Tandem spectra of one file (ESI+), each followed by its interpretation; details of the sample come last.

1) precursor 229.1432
55.0548 ... 5 C4H7+
57.0341 ... 13 C3H5O+
67.0547 ... 59 C5H7+
71.0495 ... 5 C4H7O+
81.0701 ... 9 C6H9+
83.0858 ... 8 C6H11+
95.0857 ... 8 C7H11+
97.1013 ... 5 C7H13+
109.1013 ... 100 C8H13+
110.1047 ... 5
111.0805 ... 5 C7H11O+
119.0856 ... 8 C9H11+
125.0962 ... 6
137.0962 ... 6 C9H13O+ (C3H8O3 lost)
155.1068 ... 10 C9H15O2+ (C3H6O2 lost)
173.1175 ... 27 C9H17O3+ (C3H4O lost)
227.0595 ... 5
229.1430 ... 49 C12H21O4+ (precursor)
Result: Ion C12H21O4+, likely [M+H]+ of C12H20O4; structure open. (p = 0.95). Retention time: 2.7 min.

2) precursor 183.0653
71.0495 ... 8 C4H7O+
81.0701 ... 8 C6H9+
93.0700 ... 11 C7H9+ (C2H2O4 lost)
95.0492 ... 72 C6H7O+ (C3H4O3 lost)
95.0856 ... 11 C7H11+ (C2O4 lost)
97.0649 ... 19 C6H9O+ (C3H2O3 lost)
98.9843 ... 12
99.0441 ... 9 C5H7O2+ (C4H4O2 lost)
99.0805 ... 10 C6H11O+ (C3O3 lost)
113.9638 ... 11
123.0441 ... 100 C7H7O2+ (C2H4O2 lost)
123.0804 ... 18
125.0598 ... 21 C7H9O2+ (C2H2O2 lost)
137.0962 ... 14
140.0469 ... 23 C7H8O3+•
155.0704 ... 30 C8H11O3+ (CO lost)
165.0912 ... 17
183.0654 ... 8 C9H11O4+ (precursor)
Result: Ion C9H11O4+, likely [M+H]+ of C9H10O4; structure open. (p = 0.94). Retention time: 2.7 min.
Candidates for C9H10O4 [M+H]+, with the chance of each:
  Syringaldehyde, COc1cc(C=O)cc(OC)c1O, p=0.28
  5-hydroxy-2,4-dimethoxybenzaldehyde, COc1cc(OC)c(C=O)cc1O, p=0.03
  4-hydroxy-2,5-dimethoxybenzaldehyde, COc1cc(C=O)c(OC)cc1O, p=0.03
  something else, p=0.66

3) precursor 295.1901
93.0700 ... 61 C7H9+
95.0856 ... 77 C7H11+
99.0442 ... 61 C5H7O2+
99.0806 ... 45 C6H11O+
107.0856 ... 62 C8H11+
109.0649 ... 59 C7H9O+
111.0805 ... 37 C7H11O+
119.0857 ... 75 C9H11+
123.0805 ... 59
125.0962 ... 38
135.0805 ... 100 C9H11O+
137.0962 ... 74 C9H13O+
149.0962 ... 42 C10H13O+
153.0912 ... 74 C9H13O2+
159.1170 ... 88 C12H15+
177.1275 ... 45 C12H17O+
193.1226 ... 32 C12H17O2+
201.1276 ... 38 C14H17O+ (C3H10O3 lost)
Result: Ion C17H27O4+, likely [M+H]+ of C17H26O4; structure open. (p = 0.81). Retention time: 2.7 min.

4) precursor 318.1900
71.0495 ... 22 C4H7O+
83.0494 ... 7 C5H7O+
93.0700 ... 8 C7H9+
95.0857 ... 7 C7H11+
99.0442 ... 100 C5H7O2+
101.0598 ... 10 C5H9O2+
111.0806 ... 6 C7H11O+
123.0442 ... 15 C7H7O2+
123.0805 ... 10
125.0598 ... 12 C7H9O2+
137.0962 ... 9 C9H13O+
147.0442 ... 18 C9H7O2+
165.0549 ... 13 C9H9O3+
165.0912 ... 27 C10H13O2+
167.0341 ... 95 C8H7O4+
183.1017 ... 26 C10H15O3+
245.0699 ... 6
283.1538 ... 38 C15H23O5+ (H2O + NH3 lost)
Result: Ion C15H28NO6+, likely [M+NH4]+ of C15H24O6; structure open. (p = 0.91). Retention time: 2.8 min.

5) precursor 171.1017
55.0184 ... 9 C3H3O+
55.0548 ... 96 C4H7+
59.0497 ... 3
67.0546 ... 15 C5H7+
69.0339 ... 10 C4H5O+
69.0703 ... 16 C5H9+
79.0545 ... 19 C6H7+ (C3H8O3 lost)
81.0701 ... 18 C6H9+ (C3H6O3 lost)
83.0494 ... 6 C5H7O+ (C4H8O2 lost)
83.0857 ... 60 C6H11+ (C3H4O3 lost)
93.0700 ... 5 C7H9+ (C2H6O3 lost)
97.1013 ... 100 C7H13+ (C2H2O3 lost)
98.1046 ... 3
101.0962 ... 3
107.0856 ... 23 C8H11+ (CH2O2 + H2O lost)
111.0805 ... 3
125.0962 ... 26
135.0805 ... 3
Result: Composition C9H15O3+; not identified further. Likely class: Lactones. (p = 1.00). Retention time: 2.8 min.

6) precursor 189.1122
55.0548 ... 25 C4H7+
67.0546 ... 9 C5H7+
69.0339 ... 7 C4H5O+
69.0702 ... 5 C5H9+
79.0545 ... 7 C6H7+
81.0701 ... 9 C6H9+
83.0857 ... 33 C6H11+
93.0700 ... 4
97.1013 ... 100 C7H13+ (C2H4O4 lost)
98.1045 ... 3
107.0856 ... 22 C8H11+ (CH6O4 lost)
125.0962 ... 90
126.0995 ... 3
135.0805 ... 6 C9H11O+ (3 H2O lost)
143.1068 ... 4
153.0911 ... 5 C9H13O2+ (2 H2O lost)
171.1019 ... 6 C9H15O3+ (H2O lost)
189.1122 ... 28 C9H17O4+ (precursor)
Result: Composition C9H17O4+; not identified further. Likely class: Fatty Acyls. (p = 1.00). Retention time: 2.8 min.

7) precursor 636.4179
59.0497 ... 13 C3H7O+
87.0443 ... 12 C4H7O2+
89.0599 ... 100 C4H9O2+
101.0601 ... 3
103.0755 ... 11 C5H11O2+
107.0704 ... 3
131.0706 ... 4
133.0861 ... 61
147.1018 ... 9 C7H15O3+
177.1123 ... 14 C8H17O4+
191.1279 ... 4
221.1388 ... 2
307.1512 ... 3
335.1831 ... 3
351.1787 ... 6
352.1816 ... 2
447.3469 ... 3
Result: Ion C28H62NO14+, likely [M+NH4]+ of C28H58O14; structure open. Likely class: Organooxygen compounds. (p = 0.91). Retention time: 2.8 min.
Candidates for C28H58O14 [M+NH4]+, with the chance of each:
  CCOCCOCCOCCOCCOCCOCCOCCOCCOCCOCCOCCOCCOCCO, p=0.19
  OCCOCCOCCOCCOCCOCCOCCCCOCCOCCOCCOCCOCCOCCO (in silico), p=0.13
  something else, p=0.68

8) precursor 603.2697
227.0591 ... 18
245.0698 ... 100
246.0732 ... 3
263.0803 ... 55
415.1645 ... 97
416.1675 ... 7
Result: Unknown. Retention time: 2.8 min.

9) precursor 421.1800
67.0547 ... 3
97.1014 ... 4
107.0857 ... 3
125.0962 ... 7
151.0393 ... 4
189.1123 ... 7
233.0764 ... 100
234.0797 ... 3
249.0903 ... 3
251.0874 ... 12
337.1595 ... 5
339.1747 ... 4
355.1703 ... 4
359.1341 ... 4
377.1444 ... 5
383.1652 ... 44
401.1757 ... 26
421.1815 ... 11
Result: Unknown. Retention time: 2.8 min.

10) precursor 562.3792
59.0497 ... 52 C3H7O+
87.0442 ... 10 C4H7O2+
89.0599 ... 100 C4H9O2+
101.0598 ... 7 C5H9O2+
103.0755 ... 31 C5H11O2+
107.0704 ... 2
117.0911 ... 5 C6H13O2+
131.0702 ... 2
133.0860 ... 54
145.0859 ... 2
147.1018 ... 19 C7H15O3+
161.1175 ... 6 C8H17O3+
177.1123 ... 14 C8H17O4+
191.1280 ... 6 C9H19O4+
205.1439 ... 3
283.1756 ... 3
327.2018 ... 2
447.3472 ... 4
Result: Ion C25H56NO12+, likely [M+NH4]+ of C25H52O12; structure open. Likely class: Organooxygen compounds. (p = 0.97). Retention time: 2.8 min.
Candidates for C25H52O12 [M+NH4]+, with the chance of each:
  CC(C)OCCOCCOCCOCCOCCOCCOCCOCCOCCOCCOCCO, p=0.06
  CCOCCOCCOCCOCCOCCOCCOCCOCCOCCOCCOCCOC, p=0.05
  CC(COCCOCCOCCOCCOCCO)OCC(C)OCC(C)OCCOCCOCCO (in silico), p=0.04
  something else, p=0.85

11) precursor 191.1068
79.0545 ... 12 C6H7+
91.0544 ... 14 C7H7+
95.0493 ... 19 C6H7O+ (C6H8O lost)
97.0649 ... 14 C6H9O+ (C6H6O lost)
105.0699 ... 14 C8H9+ (C4H6O2 lost)
107.0493 ... 62 C7H7O+ (C5H8O lost)
107.0856 ... 14 C8H11+ (C4H4O2 lost)
119.0857 ... 13 C9H11+ (C3H4O2 lost)
121.1013 ... 18
131.0856 ... 32 C10H11+ (C2H4O2 lost)
133.1012 ... 22
145.0650 ... 14 C10H9O+ (C2H6O lost)
145.1013 ... 51 C11H13+ (CH2O2 lost)
149.0963 ... 14 C10H13O+ (C2H2O lost)
155.0856 ... 23 C12H11+ (2 H2O lost)
163.1119 ... 55 C11H15O+ (CO lost)
173.0963 ... 90 C12H13O+ (H2O lost)
191.1068 ... 100 C12H15O2+ (precursor)
Result: Composition C12H15O2+; not identified further. (p = 1.00). Retention time: 2.8 min.

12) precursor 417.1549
86.0966 ... 7
87.0999 ... 2
99.0442 ... 2
123.0442 ... 2
145.0650 ... 4 C10H9O+
167.0705 ... 100 C9H11O3+
168.0740 ... 4
173.0599 ... 20 C11H9O2+
181.0498 ... 20 C9H9O4+
205.0860 ... 4 C12H13O3+
233.0811 ... 10 C13H13O4+
235.0966 ... 3
245.0695 ... 2
387.1445 ... 10 C21H23O7+ (CH2O lost)
417.1541 ... 19 C22H25O8+ (precursor)
Result: Composition C22H25O8+; not identified further. Likely class: Furanoid lignans. (p = 0.99). Retention time: 2.8 min.
Candidates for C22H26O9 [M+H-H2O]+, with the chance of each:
  Ciwujiatone, COc1cc(C(=O)C2COC(c3cc(OC)c(O)c(OC)c3)C2CO)cc(OC)c1O, p=0.34
  something else, p=0.66

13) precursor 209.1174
55.0184 ... 38 C3H3O+
67.0546 ... 65 C5H7+
79.0545 ... 42 C6H7+
81.0337 ... 100 C5H5O+
81.0701 ... 59 C6H9+
91.0543 ... 37 C7H7+
93.0700 ... 57 C7H9+
95.0492 ... 37 C6H7O+
107.0492 ... 60 C7H7O+
109.0649 ... 57 C7H9O+
121.0649 ... 42 C8H9O+ (C4H8O2 lost)
121.1012 ... 63
135.1169 ... 40 C10H15+ (C2H2O3 lost)
145.1013 ... 90 C11H13+ (CH2O2 + H2O lost)
149.0599 ... 51 C9H9O2+ (C3H8O lost)
163.1119 ... 73 C11H15O+ (CH2O2 lost)
173.0962 ... 46 C12H13O+ (2 H2O lost)
191.1068 ... 67 C12H15O2+ (H2O lost)
Result: Composition C12H17O3+; not identified further. (p = 0.99). Retention time: 2.8 min.

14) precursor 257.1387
57.0340 ... 10 C3H5O+
67.0546 ... 17 C5H7+
69.0339 ... 9 C4H5O+
81.0701 ... 7 C6H9+
91.0543 ... 14 C7H7+
93.0700 ... 21 C7H9+
95.0856 ... 64 C7H11+
99.0441 ... 6 C5H7O2+
109.0285 ... 6 C6H5O2+
109.1013 ... 43 C8H13+
119.0856 ... 40 C9H11+
137.0962 ... 100 C9H13O+
147.1169 ... 11 C11H15+
155.1067 ... 15 C9H15O2+
165.0912 ... 15 C10H13O2+ (C3H8O3 lost)
183.1018 ... 10 C10H15O3+ (C3H6O2 lost)
239.1277 ... 22 C13H19O4+ (H2O lost)
257.1386 ... 34 C13H21O5+ (precursor)
Result: Ion C13H21O5+, likely [M+H]+ of C13H20O5; structure open. (p = 0.76). Retention time: 2.9 min.

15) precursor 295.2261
71.0496 ... 56 C4H7O+
81.0701 ... 41 C6H9+
93.0700 ... 56 C7H9+
95.0856 ... 64 C7H11+
99.0442 ... 100 C5H7O2+
107.0856 ... 59 C8H11+
109.0650 ... 55 C7H9O+
109.1013 ... 41 C8H13+
119.0856 ... 43 C9H11+
121.1012 ... 52
123.0804 ... 44
125.0962 ... 56
127.1119 ... 37 C8H15O+
133.1012 ... 67
149.1327 ... 50 C11H17+
159.1170 ... 55 C12H15+
173.1327 ... 82
201.1639 ... 57 C15H21+ (C3H10O3 lost)
Result: Ion C18H31O3+, likely [M+H]+ of C18H30O3; structure open. (p = 0.92). Retention time: 2.9 min.

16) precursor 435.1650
89.0598 ... 5 C4H9O2+
107.0492 ... 12 C7H7O+
127.0391 ... 5 C6H7O3+
145.0648 ... 4 C10H9O+
159.0806 ... 4 C11H11O+
167.0704 ... 58 C9H11O3+
173.0600 ... 4 C11H9O2+
181.0497 ... 100 C9H9O4+
187.0755 ... 10 C12H11O2+
201.0547 ... 7 C12H9O3+
205.0862 ... 5 C12H13O3+
219.1017 ... 6 C13H15O3+
221.0812 ... 7 C12H13O4+
233.0810 ... 49 C13H13O4+
263.0917 ... 8 C14H15O5+
355.1179 ... 5 C20H19O6+ (C2H8O3 lost)
387.1440 ... 6 C21H23O7+ (CH4O2 lost)
417.1550 ... 14 C22H25O8+ (H2O lost)
Result: Ion C22H27O9+, likely [M+H]+ of C22H26O9; structure open. Likely class: Furanoid lignans. (p = 0.98). Retention time: 2.9 min.
Candidates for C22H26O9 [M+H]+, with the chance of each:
  Ciwujiatone, COc1cc(C(=O)C2COC(c3cc(OC)c(O)c(OC)c3)C2CO)cc(OC)c1O, p=0.45
  COc1cc(C2OCC3C2COC3(O)c2cc(OC)c(O)c(OC)c2)cc(OC)c1O (in silico), p=0.03
  something else, p=0.52

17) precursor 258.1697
81.0701 ... 7 C6H9+
93.0700 ... 10 C7H9+
95.0856 ... 100 C7H11+
101.0598 ... 36 C5H9O2+
109.1013 ... 6 C8H13+
119.0856 ... 14 C9H11+
121.1013 ... 62
129.0547 ... 39 C6H9O3+
137.0961 ... 11 C9H13O+
139.1118 ... 33 C9H15O+
163.1119 ... 32 C11H15O+ (C2H9NO3 lost)
165.0912 ... 12 C10H13O2+ (C3H11NO2 lost)
181.1225 ... 65 C11H17O2+ (C2H7NO2 lost)
183.1017 ... 23 C10H15O3+ (C3H9NO lost)
203.1275 ... 7 C10H19O4+ (C3H5N lost)
205.1226 ... 14 C13H17O2+ (2 H2O + NH3 lost)
223.1331 ... 27 C13H19O3+ (H2O + NH3 lost)
241.1436 ... 56 C13H21O4+ (NH3 lost)
Result: Composition C13H24NO4+; not identified further. (p = 1.00). Retention time: 2.9 min.

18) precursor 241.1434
83.0494 ... 15 C5H7O+
93.0700 ... 20 C7H9+
95.0856 ... 85 C7H11+
99.0442 ... 32 C5H7O2+
101.0598 ... 60 C5H9O2+
107.0857 ... 15 C8H11+
119.0856 ... 18 C9H11+
121.1013 ... 100
125.0962 ... 21
129.0547 ... 35 C6H9O3+
137.0962 ... 26 C9H13O+
139.1118 ... 44 C9H15O+
163.1119 ... 39 C11H15O+ (C2H6O3 lost)
165.0911 ... 15 C10H13O2+ (C3H8O2 lost)
181.1225 ... 76 C11H17O2+ (C2H4O2 lost)
205.1227 ... 19 C13H17O2+ (2 H2O lost)
223.1332 ... 22 C13H19O3+ (H2O lost)
241.1433 ... 26 C13H21O4+ (precursor)
Result: Composition C13H21O4+; not identified further. (p = 0.99). Retention time: 2.9 min.

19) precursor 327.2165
59.0497 ... 100 C3H7O+
71.0495 ... 15 C4H7O+
81.0701 ... 8 C6H9+
83.0493 ... 8 C5H7O+
85.0650 ... 10 C5H9O+
93.0700 ... 19 C7H9+
95.0492 ... 10 C6H7O+
95.0856 ... 8 C7H11+
99.0442 ... 17 C5H7O2+
107.0856 ... 27 C8H11+
109.0649 ... 17 C7H9O+
123.0805 ... 10
125.0962 ... 26
133.1012 ... 9
137.0599 ... 9 C8H9O2+
143.1068 ... 10 C8H15O2+
163.1119 ... 8 C11H15O+
291.1945 ... 8 C18H27O3+ (2 H2O lost)
Result: Composition C18H31O5+; not identified further. (p = 0.96). Retention time: 2.9 min.

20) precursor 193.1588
71.0495 ... 22 C4H7O+
79.0545 ... 10 C6H7+
81.0701 ... 11 C6H9+
93.0700 ... 21 C7H9+
95.0857 ... 15 C7H11+ (C6H10O lost)
99.0442 ... 9
105.0700 ... 51 C8H9+ (C5H12O lost)
107.0856 ... 100 C8H11+ (C5H10O lost)
119.0857 ... 30 C9H11+ (C4H10O lost)
133.0650 ... 14
133.1013 ... 56
135.0805 ... 11 C9H11O+ (C4H10 lost)
135.1169 ... 73 C10H15+ (C3H6O lost)
147.1170 ... 17 C11H15+ (C2H6O lost)
161.0600 ... 16
175.1123 ... 9
175.1484 ... 52 C13H19+ (H2O lost)
193.1587 ... 28 C13H21O+ (precursor)
Result: Composition C13H21O+; not identified further. (p = 1.00). Retention time: 2.9 min.

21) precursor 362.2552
59.0497 ... 100 C3H7O+
71.0495 ... 36 C4H7O+
81.0701 ... 33 C6H9+
85.0650 ... 33 C5H9O+
93.0701 ... 35 C7H9+
95.0492 ... 57 C6H7O+
99.0442 ... 46 C5H7O2+
99.0806 ... 28 C6H11O+
107.0857 ... 73 C8H11+
109.0650 ... 53 C7H9O+
123.0807 ... 27
125.0963 ... 92
127.0755 ... 31 C7H11O2+
143.1069 ... 45 C8H15O2+
153.0914 ... 27 C9H13O2+
167.0706 ... 29 C9H11O3+
291.1953 ... 40 C18H27O3+ (H9NO3 lost)
309.2054 ... 46 C18H29O4+ (2 H2O + NH3 lost)
Result: Ion C18H36NO6+, likely [M+NH4]+ of C18H32O6; structure open. (p = 0.99). Retention time: 2.9 min.
Candidates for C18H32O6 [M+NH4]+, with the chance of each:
  delta14-10-PhytoF, CCC(O)C=CC1OC(C(O)CCCCCCCC(=O)O)CC1O, p=0.06
  delta14-9-PhytoF, CCC(O)C=CC(O)C1CC(O)C(CCCCCCCC(=O)O)O1, p=0.05
  FA 18:2+4O, CCC(O)C1CC(O)C(C=CC(O)CCCCCCCC(=O)O)O1, p=0.04
  something else, p=0.85

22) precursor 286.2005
81.0701 ... 11 C6H9+
83.0494 ... 18 C5H7O+
85.0286 ... 100 C4H5O2+
95.0855 ... 13 C7H11+
97.0648 ... 10 C6H9O+
97.1013 ... 10 C7H13+
99.0443 ... 10 C5H7O2+
107.0856 ... 11 C8H11+
109.0651 ... 8 C7H9O+
109.1015 ... 10 C8H13+
111.0807 ... 8 C7H11O+
123.0804 ... 9
123.1168 ... 8 C9H15+
125.0597 ... 10 C7H9O2+
125.0963 ... 13
227.1279 ... 13 C12H19O4+ (C3H9N lost)
251.1278 ... 10
286.2022 ... 48 C15H28NO4+ (precursor)
Result: [M+H]+ of CAR 8:1, C15H27NO4 (rule-based lipid annotation). Retention time: 2.9 min.

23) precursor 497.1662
81.0338 ... 3
89.0599 ... 10 C4H9O2+
97.0286 ... 2
109.0286 ... 2
111.0442 ... 2
125.0599 ... 5 C7H9O2+
133.0862 ... 4
151.0392 ... 100 C8H7O3+
152.0425 ... 3
153.0548 ... 6 C8H9O3+
169.0498 ... 14 C8H9O4+
185.0811 ... 15 C9H13O4+
275.0914 ... 3
295.0809 ... 7 C14H15O7+
313.0914 ... 2
Result: Composition C23H29O12+; not identified further. Likely class: Tannins. (p = 1.00). Retention time: 3.0 min.

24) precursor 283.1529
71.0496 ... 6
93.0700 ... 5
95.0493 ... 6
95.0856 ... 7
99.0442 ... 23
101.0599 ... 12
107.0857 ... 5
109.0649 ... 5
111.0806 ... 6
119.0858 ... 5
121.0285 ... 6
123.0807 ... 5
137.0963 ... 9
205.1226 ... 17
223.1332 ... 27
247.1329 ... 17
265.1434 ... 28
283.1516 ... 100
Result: Unknown. Retention time: 3.0 min.

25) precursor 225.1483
71.0495 ... 24 C4H7O+
97.0649 ... 18 C6H9O+
99.0442 ... 100 C5H7O2+
107.0493 ... 27 C7H7O+
107.0856 ... 20 C8H11+
109.0286 ... 69 C6H5O2+
111.0806 ... 27 C7H11O+
119.0856 ... 18 C9H11+
133.1013 ... 27
135.0806 ... 20 C9H11O+ (C4H10O2 lost)
147.1169 ... 18 C11H15+ (C2H6O3 lost)
149.0963 ... 61 C10H13O+ (C3H8O2 lost)
161.0963 ... 44 C11H13O+ (C2H8O2 lost)
171.0806 ... 18
179.1069 ... 19 C11H15O2+ (C2H6O lost)
189.0912 ... 43
207.1381 ... 48 C13H19O2+ (H2O lost)
225.1481 ... 21 C13H21O3+ (precursor)
Result: Composition C13H21O3+; not identified further. (p = 1.00). Retention time: 3.0 min.

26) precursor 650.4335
59.0497 ... 26 C3H7O+
87.0443 ... 11 C4H7O2+
89.0599 ... 100 C4H9O2+
101.0599 ... 5 C5H9O2+
103.0755 ... 19 C5H11O2+
107.0703 ... 3
131.0704 ... 4
133.0861 ... 58
147.1018 ... 13 C7H15O3+
161.0601 ... 3
161.1176 ... 3
177.1125 ... 14 C8H17O4+
181.0501 ... 3
191.1281 ... 5 C9H19O4+
205.1439 ... 3
209.0818 ... 2
351.2156 ... 3
447.3485 ... 4
Result: Ion C29H64NO14+, likely [M+NH4]+ of C29H60O14; structure open. Likely class: Organooxygen compounds. (p = 0.91). Retention time: 3.0 min.

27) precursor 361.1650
107.0492 ... 16 C7H7O+
121.0649 ... 17 C8H9O+
137.0599 ... 14 C8H9O2+
151.0756 ... 20 C9H11O2+
153.0549 ... 12 C8H9O3+
157.0651 ... 17 C11H9O+
161.0600 ... 23 C10H9O2+
163.0755 ... 23 C10H11O2+
165.0913 ... 12 C10H13O2+
167.0705 ... 58 C9H11O3+
181.0861 ... 100 C10H13O3+
189.0912 ... 73 C12H13O2+
225.0916 ... 15 C15H13O2+
253.0862 ... 12
257.1173 ... 17 C16H17O3+
285.1120 ... 30 C17H17O4+ (C3H8O2 lost)
315.1225 ... 13 C18H19O5+ (C2H6O lost)
317.1385 ... 14 C18H21O5+ (C2H4O lost)
Result: Composition C20H25O6+; not identified further. (p = 1.00). Retention time: 3.0 min.

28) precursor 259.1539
57.0341 ... 17 C3H5O+
67.0547 ... 9 C5H7+
69.0703 ... 32 C5H9+
79.0545 ... 10 C6H7+
81.0701 ... 35 C6H9+
83.0494 ... 8 C5H7O+
93.0700 ... 27 C7H9+
95.0856 ... 17 C7H11+
97.0649 ... 17 C6H9O+
97.1013 ... 22 C7H13+
111.1170 ... 12 C8H15+
121.1013 ... 79
139.1119 ... 100 C9H15O+
149.0963 ... 10 C10H13O+
185.1176 ... 12 C10H17O3+ (C3H6O2 lost)
203.1280 ... 91 C10H19O4+ (C3H4O lost)
241.1437 ... 12 C13H21O4+ (H2O lost)
259.1540 ... 71 C13H23O5+ (precursor)
Result: Ion formula probably C13H23O5+. (p = 0.88). Retention time: 3.0 min.

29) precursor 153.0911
55.0184 ... 8 C3H3O+ (C6H10O lost)
56.9654 ... 11
79.0182 ... 13 C5H3O+ (C4H10O lost)
79.0546 ... 14 C6H7+ (C3H6O2 lost)
81.0701 ... 8 C6H9+ (C3H4O2 lost)
83.0494 ... 19 C5H7O+ (C4H6O lost)
88.0233 ... 11
93.0700 ... 24 C7H9+ (C2H4O2 lost)
95.0493 ... 100 C6H7O+ (C3H6O lost)
97.0649 ... 9 C6H9O+ (C3H4O lost)
107.0857 ... 21 C8H11+ (CH2O2 lost)
109.0650 ... 8 C7H9O+ (C2H4O lost)
111.0442 ... 29 C6H7O2+ (C3H6 lost)
111.0806 ... 33 C7H11O+ (C2H2O lost)
125.0599 ... 18 C7H9O2+ (C2H4 lost)
125.0962 ... 9
135.0806 ... 15 C9H11O+ (H2O lost)
153.0913 ... 45 C9H13O2+ (precursor)
Result: Composition C9H13O2+; not identified further. (p = 1.00). Retention time: 3.0 min.

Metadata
Organism: Homo sapiens
MS platform: Q Exactive
Preparation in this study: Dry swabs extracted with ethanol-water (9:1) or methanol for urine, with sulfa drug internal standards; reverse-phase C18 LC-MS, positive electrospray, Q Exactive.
Sample metadata: clinical group: healthy; method: C18 positive ESI, Q Exactive; material: vagina; extract: ethanol-water (9:1)
Project: Amerindians UrbanizationGradient
Accession: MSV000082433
